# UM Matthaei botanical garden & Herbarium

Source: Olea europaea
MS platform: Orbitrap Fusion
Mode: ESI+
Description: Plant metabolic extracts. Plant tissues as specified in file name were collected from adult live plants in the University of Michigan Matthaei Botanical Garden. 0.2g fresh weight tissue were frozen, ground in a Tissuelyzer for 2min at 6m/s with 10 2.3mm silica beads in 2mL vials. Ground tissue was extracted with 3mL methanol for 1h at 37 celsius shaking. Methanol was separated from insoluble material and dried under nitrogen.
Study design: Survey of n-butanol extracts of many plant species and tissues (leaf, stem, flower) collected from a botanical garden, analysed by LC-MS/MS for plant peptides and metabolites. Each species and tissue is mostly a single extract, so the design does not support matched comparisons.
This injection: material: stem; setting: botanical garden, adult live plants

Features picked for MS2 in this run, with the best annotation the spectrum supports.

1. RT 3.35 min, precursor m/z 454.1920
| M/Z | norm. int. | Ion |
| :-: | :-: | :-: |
| 95.0496 | 2 |  |
| 123.0441 | 3 |  |
| 136.0616 | 10 |  |
| 147.0437 | 4 |  |
| 151.0387 | 31 | C8H7O3+ |
| 165.0544 | 100 | C9H9O3+ |
| 179.0699 | 3 |  |
| 193.0487 | 8 | C10H9O4+ |
| 207.0647 | 10 | C11H11O4+ |
| 211.0597 | 6 | C10H11O5+ |
| 225.0752 | 32 | C11H13O5+ |
| 239.0910 | 10 | C12H15O5+ |
| 257.1015 | 3 |  |
Call: Likely formula C18H28O12 ([M+NH4]+, ion C18H32NO12+). Likely class: Prenol lipids. (p = 0.99).
Candidates for C18H28O12 [M+NH4]+, with the chance of each: Alpigenoside, COC(=O)CC1C(C(=O)OC)=COC(OC2OC(CO)C(O)C(O)C2O)C1C(C)O (15%); COC1OC(OC2OC(CO)C(O)C(O)C2O)C2C(=C1OC(C)=O)CC(O)C2(C)O (7%); other (78%)

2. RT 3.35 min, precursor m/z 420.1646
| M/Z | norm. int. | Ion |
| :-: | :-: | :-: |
| 115.0387 | 2 |  |
| 133.0488 | 1 |  |
| 192.1013 | 13 | C11H14NO2+ |
| 236.0910 | 16 | C12H14NO4+ |
| 268.1172 | 53 | C13H18NO5+ |
| 388.1368 | 2 |  |
| 420.1641 | 100 | C21H26NO8+ precursor |
Call: Best ion formula, uncertain: C21H26NO8+. (p = 0.64)

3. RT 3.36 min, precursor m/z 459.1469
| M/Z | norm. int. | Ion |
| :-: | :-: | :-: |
| 114.8715 | 2 |  |
| 125.0206 | 3 |  |
| 130.0496 | 8 |  |
| 175.1234 | 2 |  |
| 185.0416 | 5 | C6H10NaO5+ |
| 195.0255 | 9 | C7H8NaO5+ |
| 233.0413 | 5 | C10H10NaO5+ |
| 247.0567 | 5 | C11H12NaO5+ |
| 265.0678 | 62 | C11H14NaO6+ |
| 279.0833 | 100 | C12H16NaO6+ |
| 297.0942 | 53 | C12H18NaO7+ |
| 298.1075 | 4 |  |
| 330.1319 | 12 |  |
| 395.0913 | 4 |  |
| 399.1254 | 11 | C16H24NaO10+ (C2H4O2 lost) |
| 427.0668 | 4 |  |
| 427.1202 | 46 | C17H24NaO11+ (CH4O lost) |
| 459.1452 | 97 | C18H28NaO12+ precursor |
Call: Likely formula C18H28O12 ([M+Na]+, ion C18H28NaO12+). Likely class: Prenol lipids. (p = 0.98)

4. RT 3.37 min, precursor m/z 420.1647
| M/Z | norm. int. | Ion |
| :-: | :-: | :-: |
| 192.1015 | 13 | C11H14NO2+ |
| 236.0912 | 16 | C12H14NO4+ |
| 268.1174 | 56 | C13H18NO5+ |
| 388.1377 | 3 | C20H22NO7+ (CH4O lost) |
| 420.1643 | 100 | C21H26NO8+ precursor |
Call: Best ion formula, uncertain: C21H26NO8+. (p = 0.64)

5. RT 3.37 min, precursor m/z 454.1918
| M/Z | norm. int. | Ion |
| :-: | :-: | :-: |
| 123.0444 | 2 |  |
| 136.0615 | 7 |  |
| 147.0436 | 5 | C9H7O2+ |
| 151.0387 | 30 | C8H7O3+ |
| 165.0544 | 100 | C9H9O3+ |
| 179.0709 | 4 | C10H11O3+ |
| 193.0490 | 9 | C10H9O4+ |
| 207.0645 | 9 | C11H11O4+ |
| 211.0585 | 5 |  |
| 225.0752 | 34 | C11H13O5+ |
| 239.0908 | 10 | C12H15O5+ |
| 243.0862 | 2 |  |
| 257.1013 | 3 |  |
Call: Likely formula C18H28O12 ([M+NH4]+, ion C18H32NO12+). (p = 0.99).
Candidates for C18H28O12 [M+NH4]+, with the chance of each: Alpigenoside, COC(=O)CC1C(C(=O)OC)=COC(OC2OC(CO)C(O)C(O)C2O)C1C(C)O (15%); COC1OC(OC2OC(CO)C(O)C(O)C2O)C2C(=C1OC(C)=O)CC(O)C2(C)O (7%); other (78%)

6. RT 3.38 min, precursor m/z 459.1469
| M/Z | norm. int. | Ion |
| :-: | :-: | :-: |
| 125.0207 | 2 |  |
| 130.0499 | 17 |  |
| 185.0416 | 7 | C6H10NaO5+ |
| 195.0259 | 10 | C7H8NaO5+ |
| 233.0409 | 4 |  |
| 247.0558 | 4 |  |
| 251.0881 | 2 |  |
| 265.0676 | 65 | C11H14NaO6+ |
| 279.0833 | 100 | C12H16NaO6+ |
| 297.0941 | 54 | C12H18NaO7+ |
| 298.1063 | 6 |  |
| 330.0979 | 2 |  |
| 330.1331 | 25 |  |
| 399.1242 | 9 | C16H24NaO10+ (C2H4O2 lost) |
| 427.1197 | 49 | C17H24NaO11+ (CH4O lost) |
| 459.1447 | 93 | C18H28NaO12+ precursor |
Call: Likely formula C18H28O12 ([M+Na]+, ion C18H28NaO12+). Likely class: Prenol lipids. (p = 0.98)

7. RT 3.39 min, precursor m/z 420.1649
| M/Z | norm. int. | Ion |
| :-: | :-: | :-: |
| 192.1015 | 13 | C11H14NO2+ |
| 236.0911 | 16 | C12H14NO4+ |
| 268.1173 | 57 | C13H18NO5+ |
| 388.1377 | 3 | C20H22NO7+ (CH4O lost) |
| 420.1642 | 100 | C21H26NO8+ precursor |
Call: Best ion formula, uncertain: C21H26NO8+. (p = 0.64)

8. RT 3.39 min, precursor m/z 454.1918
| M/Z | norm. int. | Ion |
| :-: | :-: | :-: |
| 136.0616 | 5 |  |
| 151.0387 | 28 | C8H7O3+ |
| 165.0544 | 100 | C9H9O3+ |
| 179.0703 | 3 |  |
| 193.0489 | 6 | C10H9O4+ |
| 207.0648 | 9 | C11H11O4+ |
| 211.0598 | 4 | C10H11O5+ |
| 225.0753 | 29 | C11H13O5+ |
| 239.0909 | 9 | C12H15O5+ |
| 243.0851 | 2 |  |
| 257.1015 | 4 | C12H17O6+ |
Call: Likely formula C18H28O12 ([M+NH4]+, ion C18H32NO12+). Likely class: Prenol lipids. (p = 0.99).
Candidates for C18H28O12 [M+NH4]+, with the chance of each: Alpigenoside, COC(=O)CC1C(C(=O)OC)=COC(OC2OC(CO)C(O)C(O)C2O)C1C(C)O (15%); COC1OC(OC2OC(CO)C(O)C(O)C2O)C2C(=C1OC(C)=O)CC(O)C2(C)O (7%); other (78%)

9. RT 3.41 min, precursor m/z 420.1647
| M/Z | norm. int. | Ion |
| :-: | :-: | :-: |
| 91.0545 | 2 |  |
| 97.0286 | 2 |  |
| 115.0390 | 3 | C5H7O3+ |
| 133.0494 | 3 | C5H9O4+ |
| 192.1016 | 12 | C11H14NO2+ |
| 236.0912 | 15 | C12H14NO4+ |
| 254.1006 | 1 |  |
| 266.1030 | 2 |  |
| 268.1173 | 53 | C13H18NO5+ |
| 388.1380 | 2 |  |
| 420.1641 | 100 | C21H26NO8+ precursor |
Call: Best ion formula, uncertain: C21H26NO8+. (p = 0.64)

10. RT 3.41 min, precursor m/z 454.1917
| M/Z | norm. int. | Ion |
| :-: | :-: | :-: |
| 136.0617 | 2 |  |
| 151.0387 | 28 | C8H7O3+ |
| 165.0544 | 100 | C9H9O3+ |
| 179.0701 | 3 |  |
| 193.0492 | 6 | C10H9O4+ |
| 207.0651 | 8 | C11H11O4+ |
| 211.0599 | 2 |  |
| 225.0753 | 22 | C11H13O5+ |
| 239.0908 | 7 | C12H15O5+ |
| 257.1020 | 3 |  |
Call: Likely formula C18H28O12 ([M+NH4]+, ion C18H32NO12+). Likely class: Prenol lipids. (p = 0.99).
Candidates for C18H28O12 [M+NH4]+, with the chance of each: Alpigenoside, COC(=O)CC1C(C(=O)OC)=COC(OC2OC(CO)C(O)C(O)C2O)C1C(C)O (15%); COC1OC(OC2OC(CO)C(O)C(O)C2O)C2C(=C1OC(C)=O)CC(O)C2(C)O (7%); other (78%)

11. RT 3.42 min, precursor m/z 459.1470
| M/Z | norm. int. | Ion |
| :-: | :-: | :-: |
| 125.0206 | 2 |  |
| 130.0496 | 3 |  |
| 185.0417 | 7 | C6H10NaO5+ |
| 195.0260 | 10 | C7H8NaO5+ |
| 233.0413 | 5 | C10H10NaO5+ |
| 247.0568 | 4 | C11H12NaO5+ |
| 265.0678 | 100 | C11H14NaO6+ |
| 279.0834 | 87 | C12H16NaO6+ |
| 297.0940 | 35 | C12H18NaO7+ |
| 330.1328 | 7 |  |
| 399.1263 | 4 | C16H24NaO10+ (C2H4O2 lost) |
| 427.1205 | 54 | C17H24NaO11+ (CH4O lost) |
| 459.1456 | 55 | C18H28NaO12+ precursor |
Call: Likely formula C18H28O12 ([M+Na]+, ion C18H28NaO12+). Likely class: Prenol lipids. (p = 0.99)

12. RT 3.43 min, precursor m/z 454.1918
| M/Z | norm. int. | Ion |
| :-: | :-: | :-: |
| 151.0388 | 27 | C8H7O3+ |
| 165.0544 | 100 | C9H9O3+ |
| 179.0699 | 3 |  |
| 193.0493 | 4 | C10H9O4+ |
| 207.0649 | 7 | C11H11O4+ |
| 211.0598 | 3 |  |
| 225.0753 | 23 | C11H13O5+ |
| 239.0910 | 6 | C12H15O5+ |
| 257.1014 | 5 | C12H17O6+ |
Call: Likely formula C18H28O12 ([M+NH4]+, ion C18H32NO12+). Likely class: Prenol lipids. (p = 0.99).
Candidates for C18H28O12 [M+NH4]+, with the chance of each: Alpigenoside, COC(=O)CC1C(C(=O)OC)=COC(OC2OC(CO)C(O)C(O)C2O)C1C(C)O (15%); COC1OC(OC2OC(CO)C(O)C(O)C2O)C2C(=C1OC(C)=O)CC(O)C2(C)O (7%); other (78%)

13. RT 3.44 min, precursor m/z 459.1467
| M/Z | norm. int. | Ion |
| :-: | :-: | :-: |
| 130.0495 | 3 |  |
| 185.0418 | 6 | C6H10NaO5+ |
| 195.0261 | 9 | C7H8NaO5+ |
| 233.0417 | 5 | C10H10NaO5+ |
| 247.0571 | 4 |  |
| 265.0678 | 100 | C11H14NaO6+ |
| 279.0834 | 70 | C12H16NaO6+ |
| 297.0939 | 28 | C12H18NaO7+ |
| 330.1330 | 5 |  |
| 427.1203 | 48 | C17H24NaO11+ (CH4O lost) |
| 459.1458 | 41 | C18H28NaO12+ precursor |
Call: Likely formula C18H28O12 ([M+Na]+, ion C18H28NaO12+). Likely class: Prenol lipids. (p = 0.99)

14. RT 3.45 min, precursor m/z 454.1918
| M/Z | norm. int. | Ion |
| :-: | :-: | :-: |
| 136.0615 | 2 |  |
| 151.0387 | 27 | C8H7O3+ |
| 165.0544 | 100 | C9H9O3+ |
| 179.0700 | 3 |  |
| 193.0492 | 4 | C10H9O4+ |
| 207.0648 | 8 | C11H11O4+ |
| 211.0596 | 3 |  |
| 225.0752 | 24 | C11H13O5+ |
| 239.0910 | 6 | C12H15O5+ |
| 257.1013 | 6 | C12H17O6+ |
Call: Likely formula C18H28O12 ([M+NH4]+, ion C18H32NO12+). (p = 0.99).
Candidates for C18H28O12 [M+NH4]+, with the chance of each: Alpigenoside, COC(=O)CC1C(C(=O)OC)=COC(OC2OC(CO)C(O)C(O)C2O)C1C(C)O (15%); COC1OC(OC2OC(CO)C(O)C(O)C2O)C2C(=C1OC(C)=O)CC(O)C2(C)O (7%); other (78%)

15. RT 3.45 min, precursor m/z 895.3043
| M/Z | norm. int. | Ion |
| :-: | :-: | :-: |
| 265.0666 | 31 |  |
| 271.0787 | 5 | C10H16NaO7+ |
| 279.0829 | 29 | C12H16NaO6+ |
| 297.0925 | 25 |  |
| 394.4613 | 5 |  |
| 427.1210 | 44 | C17H24NaO11+ |
| 459.1459 | 100 | C18H28NaO12+ |
| 652.4884 | 6 |  |
Call: Likely formula C18H28O12 ([2M+Na]+, ion C36H56NaO24+). Likely class: Prenol lipids. This ion alone may not settle the call. (p = 0.91)

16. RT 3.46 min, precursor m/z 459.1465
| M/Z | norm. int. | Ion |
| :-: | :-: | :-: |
| 114.1027 | 3 |  |
| 125.0212 | 3 |  |
| 130.0497 | 3 |  |
| 185.0415 | 5 | C6H10NaO5+ |
| 195.0255 | 8 | C7H8NaO5+ |
| 233.0414 | 24 | C10H10NaO5+ |
| 247.0575 | 6 | C11H12NaO5+ |
| 251.0879 | 3 |  |
| 265.0678 | 100 | C11H14NaO6+ |
| 279.0834 | 79 | C12H16NaO6+ |
| 279.1150 | 3 |  |
| 297.0939 | 74 | C12H18NaO7+ |
| 330.1331 | 6 |  |
| 399.1250 | 2 |  |
| 427.1202 | 47 | C17H24NaO11+ (CH4O lost) |
| 459.1459 | 89 | C18H28NaO12+ precursor |
Call: Likely formula C18H28O12 ([M+Na]+, ion C18H28NaO12+). Likely class: Prenol lipids. (p = 0.99)

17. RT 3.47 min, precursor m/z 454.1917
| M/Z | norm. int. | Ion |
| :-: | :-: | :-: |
| 136.0616 | 5 |  |
| 151.0388 | 27 | C8H7O3+ |
| 165.0544 | 100 | C9H9O3+ |
| 179.0703 | 4 |  |
| 193.0491 | 6 | C10H9O4+ |
| 207.0649 | 10 | C11H11O4+ |
| 211.0596 | 3 |  |
| 225.0753 | 25 | C11H13O5+ |
| 239.0910 | 8 | C12H15O5+ |
| 243.0860 | 2 |  |
| 257.1024 | 3 |  |
Call: Likely formula C18H28O12 ([M+NH4]+, ion C18H32NO12+). Likely class: Prenol lipids. (p = 0.99).
Candidates for C18H28O12 [M+NH4]+, with the chance of each: Alpigenoside, COC(=O)CC1C(C(=O)OC)=COC(OC2OC(CO)C(O)C(O)C2O)C1C(C)O (15%); COC1OC(OC2OC(CO)C(O)C(O)C2O)C2C(=C1OC(C)=O)CC(O)C2(C)O (7%); other (78%)

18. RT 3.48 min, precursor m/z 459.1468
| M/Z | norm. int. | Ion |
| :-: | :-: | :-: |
| 185.0418 | 5 | C6H10NaO5+ |
| 189.0518 | 2 |  |
| 195.0255 | 4 | C7H8NaO5+ |
| 233.0417 | 49 | C10H10NaO5+ |
| 265.0678 | 77 | C11H14NaO6+ |
| 279.0835 | 59 | C12H16NaO6+ |
| 297.0940 | 100 | C12H18NaO7+ |
| 399.1267 | 2 |  |
| 427.1201 | 13 | C17H24NaO11+ (CH4O lost) |
| 459.1465 | 90 | C18H28NaO12+ precursor |
Call: Likely formula C18H28O12 ([M+Na]+, ion C18H28NaO12+). (p = 0.98)

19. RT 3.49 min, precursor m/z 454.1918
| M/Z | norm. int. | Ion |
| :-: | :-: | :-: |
| 136.0616 | 3 |  |
| 151.0388 | 27 | C8H7O3+ |
| 165.0544 | 100 | C9H9O3+ |
| 179.0701 | 3 |  |
| 193.0492 | 5 | C10H9O4+ |
| 207.0649 | 8 | C11H11O4+ |
| 211.0599 | 4 |  |
| 225.0753 | 25 | C11H13O5+ |
| 239.0910 | 7 | C12H15O5+ |
| 257.1013 | 4 |  |
| 413.1050 | 3 |  |
Call: Likely formula C18H28O12 ([M+NH4]+, ion C18H32NO12+). Likely class: Prenol lipids. (p = 0.99).
Candidates for C18H28O12 [M+NH4]+, with the chance of each: Alpigenoside, COC(=O)CC1C(C(=O)OC)=COC(OC2OC(CO)C(O)C(O)C2O)C1C(C)O (15%); COC1OC(OC2OC(CO)C(O)C(O)C2O)C2C(=C1OC(C)=O)CC(O)C2(C)O (7%); other (78%)

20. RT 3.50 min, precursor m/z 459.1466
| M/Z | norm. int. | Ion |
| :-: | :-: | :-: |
| 125.0208 | 2 |  |
| 185.0421 | 4 | C6H10NaO5+ |
| 189.0520 | 2 |  |
| 195.0259 | 7 | C7H8NaO5+ |
| 233.0417 | 48 | C10H10NaO5+ |
| 247.0579 | 3 |  |
| 265.0677 | 78 | C11H14NaO6+ |
| 279.0833 | 55 | C12H16NaO6+ |
| 297.0940 | 100 | C12H18NaO7+ |
| 330.1321 | 2 |  |
| 399.1262 | 3 |  |
| 427.1210 | 11 | C17H24NaO11+ (CH4O lost) |
| 459.1459 | 93 | C18H28NaO12+ precursor |
Call: Likely formula C18H28O12 ([M+Na]+, ion C18H28NaO12+). Likely class: Prenol lipids. (p = 0.98)

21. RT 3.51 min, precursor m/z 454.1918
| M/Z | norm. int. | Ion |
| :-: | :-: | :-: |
| 136.0616 | 9 |  |
| 151.0387 | 33 | C8H7O3+ |
| 165.0544 | 100 | C9H9O3+ |
| 179.0699 | 4 | C10H11O3+ |
| 193.0490 | 9 | C10H9O4+ |
| 207.0647 | 8 | C11H11O4+ |
| 211.0598 | 6 | C10H11O5+ |
| 225.0753 | 33 | C11H13O5+ |
| 239.0909 | 12 | C12H15O5+ |
| 243.0861 | 4 |  |
| 251.0521 | 4 |  |
| 257.1012 | 3 |  |
| 413.1041 | 11 |  |
Call: Likely formula C18H28O12 ([M+NH4]+, ion C18H32NO12+). Likely class: Prenol lipids. (p = 0.99).
Candidates for C18H28O12 [M+NH4]+, with the chance of each: Alpigenoside, COC(=O)CC1C(C(=O)OC)=COC(OC2OC(CO)C(O)C(O)C2O)C1C(C)O (15%); COC1OC(OC2OC(CO)C(O)C(O)C2O)C2C(=C1OC(C)=O)CC(O)C2(C)O (7%); other (78%)

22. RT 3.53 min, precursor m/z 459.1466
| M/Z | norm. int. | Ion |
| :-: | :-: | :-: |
| 125.0205 | 3 |  |
| 130.0496 | 2 |  |
| 185.0423 | 5 | C6H10NaO5+ |
| 195.0260 | 11 | C7H8NaO5+ |
| 233.0416 | 10 | C10H10NaO5+ |
| 247.0562 | 3 |  |
| 265.0680 | 30 | C11H14NaO6+ |
| 279.0835 | 100 | C12H16NaO6+ |
| 297.0941 | 63 | C12H18NaO7+ |
| 311.0592 | 2 |  |
| 330.1327 | 4 |  |
| 395.0948 | 2 |  |
| 399.1247 | 4 | C16H24NaO10+ (C2H4O2 lost) |
| 427.1206 | 17 | C17H24NaO11+ (CH4O lost) |
| 459.1458 | 85 | C18H28NaO12+ precursor |
Call: Likely formula C18H28O12 ([M+Na]+, ion C18H28NaO12+). Likely class: Prenol lipids. (p = 0.98)

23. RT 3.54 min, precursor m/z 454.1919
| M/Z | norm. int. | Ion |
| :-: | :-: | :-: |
| 123.0441 | 2 |  |
| 136.0614 | 6 |  |
| 151.0387 | 34 | C8H7O3+ |
| 165.0544 | 100 | C9H9O3+ |
| 179.0701 | 7 | C10H11O3+ |
| 193.0493 | 11 | C10H9O4+ |
| 207.0646 | 8 | C11H11O4+ |
| 211.0596 | 8 | C10H11O5+ |
| 225.0752 | 43 | C11H13O5+ |
| 239.0908 | 16 | C12H15O5+ |
| 243.0861 | 5 | C11H15O6+ |
| 251.0521 | 4 |  |
| 257.1012 | 3 |  |
| 413.1049 | 14 |  |
Call: Likely formula C18H28O12 ([M+NH4]+, ion C18H32NO12+). Likely class: Prenol lipids. (p = 0.99).
Candidates for C18H28O12 [M+NH4]+, with the chance of each: Alpigenoside, COC(=O)CC1C(C(=O)OC)=COC(OC2OC(CO)C(O)C(O)C2O)C1C(C)O (15%); COC1OC(OC2OC(CO)C(O)C(O)C2O)C2C(=C1OC(C)=O)CC(O)C2(C)O (7%); other (78%)

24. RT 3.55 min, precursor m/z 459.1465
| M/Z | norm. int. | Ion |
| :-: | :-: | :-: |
| 185.0418 | 6 | C6H10NaO5+ |
| 195.0260 | 14 | C7H8NaO5+ |
| 233.0416 | 12 | C10H10NaO5+ |
| 247.0565 | 3 |  |
| 265.0676 | 37 | C11H14NaO6+ |
| 279.0833 | 100 | C12H16NaO6+ |
| 297.0939 | 78 | C12H18NaO7+ |
| 427.1201 | 11 | C17H24NaO11+ (CH4O lost) |
| 459.1461 | 77 | C18H28NaO12+ precursor |
Call: Likely formula C18H28O12 ([M+Na]+, ion C18H28NaO12+). (p = 0.98)

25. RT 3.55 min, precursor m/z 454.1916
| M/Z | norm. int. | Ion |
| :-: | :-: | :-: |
| 123.0440 | 2 |  |
| 136.0616 | 4 |  |
| 151.0387 | 35 | C8H7O3+ |
| 165.0543 | 100 | C9H9O3+ |
| 179.0699 | 6 | C10H11O3+ |
| 193.0492 | 10 | C10H9O4+ |
| 207.0649 | 7 | C11H11O4+ |
| 211.0597 | 10 | C10H11O5+ |
| 225.0753 | 41 | C11H13O5+ |
| 239.0909 | 16 | C12H15O5+ |
| 243.0862 | 5 | C11H15O6+ |
| 257.1013 | 3 |  |
Call: Likely formula C18H28O12 ([M+NH4]+, ion C18H32NO12+). (p = 0.99).
Candidates for C18H28O12 [M+NH4]+, with the chance of each: Alpigenoside, COC(=O)CC1C(C(=O)OC)=COC(OC2OC(CO)C(O)C(O)C2O)C1C(C)O (15%); COC1OC(OC2OC(CO)C(O)C(O)C2O)C2C(=C1OC(C)=O)CC(O)C2(C)O (7%); other (78%)

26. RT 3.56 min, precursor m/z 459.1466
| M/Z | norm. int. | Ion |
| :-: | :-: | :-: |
| 185.0419 | 4 | C6H10NaO5+ |
| 195.0261 | 15 | C7H8NaO5+ |
| 233.0416 | 3 |  |
| 247.0571 | 3 |  |
| 265.0676 | 10 | C11H14NaO6+ |
| 279.0833 | 100 | C12H16NaO6+ |
| 297.0939 | 49 | C12H18NaO7+ |
| 427.1204 | 11 | C17H24NaO11+ (CH4O lost) |
| 459.1462 | 56 | C18H28NaO12+ precursor |
Call: Likely formula C18H28O12 ([M+Na]+, ion C18H28NaO12+). Likely class: Prenol lipids. (p = 0.99).
Candidates for C18H28O12 [M+Na]+, with the chance of each: COC1OC(OC2OC(CO)C(O)C(O)C2O)C2C(=C1OC(C)=O)CC(O)C2(C)O (9%); C=CC1C(OC2OC(CO)C(O)C(O)C2O)OC=C(C(=O)OC)C1(O)C(OC)OC (in silico) (4%); other (87%)

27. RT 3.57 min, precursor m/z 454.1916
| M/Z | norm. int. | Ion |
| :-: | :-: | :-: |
| 123.0439 | 2 |  |
| 151.0387 | 40 | C8H7O3+ |
| 165.0544 | 100 | C9H9O3+ |
| 179.0701 | 5 | C10H11O3+ |
| 193.0493 | 13 | C10H9O4+ |
| 207.0649 | 8 | C11H11O4+ |
| 211.0597 | 12 | C10H11O5+ |
| 225.0753 | 46 | C11H13O5+ |
| 239.0910 | 13 | C12H15O5+ |
| 243.0858 | 7 | C11H15O6+ |
| 257.1018 | 3 |  |
Call: Likely formula C18H28O12 ([M+NH4]+, ion C18H32NO12+). Likely class: Prenol lipids. (p = 0.99).
Candidates for C18H28O12 [M+NH4]+, with the chance of each: Alpigenoside, COC(=O)CC1C(C(=O)OC)=COC(OC2OC(CO)C(O)C(O)C2O)C1C(C)O (15%); COC1OC(OC2OC(CO)C(O)C(O)C2O)C2C(=C1OC(C)=O)CC(O)C2(C)O (7%); other (78%)

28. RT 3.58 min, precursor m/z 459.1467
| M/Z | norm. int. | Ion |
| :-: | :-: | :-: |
| 185.0419 | 4 |  |
| 195.0263 | 14 | C7H8NaO5+ |
| 247.0562 | 3 |  |
| 265.0674 | 10 | C11H14NaO6+ |
| 279.0834 | 100 | C12H16NaO6+ |
| 297.0939 | 46 | C12H18NaO7+ |
| 427.1205 | 6 | C17H24NaO11+ (CH4O lost) |
| 459.1464 | 56 | C18H28NaO12+ precursor |
Call: Likely formula C18H28O12 ([M+Na]+, ion C18H28NaO12+). Likely class: Prenol lipids. (p = 0.99).
Candidates for C18H28O12 [M+Na]+, with the chance of each: COC1OC(OC2OC(CO)C(O)C(O)C2O)C2C(=C1OC(C)=O)CC(O)C2(C)O (9%); C=CC1C(OC2OC(CO)C(O)C(O)C2O)OC=C(C(=O)OC)C1(O)C(OC)OC (in silico) (4%); other (87%)

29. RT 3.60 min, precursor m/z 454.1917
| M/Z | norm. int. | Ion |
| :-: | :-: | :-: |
| 123.0441 | 3 |  |
| 136.0616 | 15 |  |
| 147.0438 | 6 | C9H7O2+ |
| 151.0388 | 32 | C8H7O3+ |
| 165.0544 | 100 | C9H9O3+ |
| 167.0697 | 2 |  |
| 179.0706 | 4 | C10H11O3+ |
| 193.0493 | 10 | C10H9O4+ |
| 207.0651 | 11 | C11H11O4+ |
| 211.0596 | 9 | C10H11O5+ |
| 225.0752 | 35 | C11H13O5+ |
| 239.0913 | 14 | C12H15O5+ |
| 243.0862 | 5 | C11H15O6+ |
| 257.1007 | 3 |  |
Call: Likely formula C18H28O12 ([M+NH4]+, ion C18H32NO12+). (p = 0.99).
Candidates for C18H28O12 [M+NH4]+, with the chance of each: Alpigenoside, COC(=O)CC1C(C(=O)OC)=COC(OC2OC(CO)C(O)C(O)C2O)C1C(C)O (15%); COC1OC(OC2OC(CO)C(O)C(O)C2O)C2C(=C1OC(C)=O)CC(O)C2(C)O (7%); other (78%)
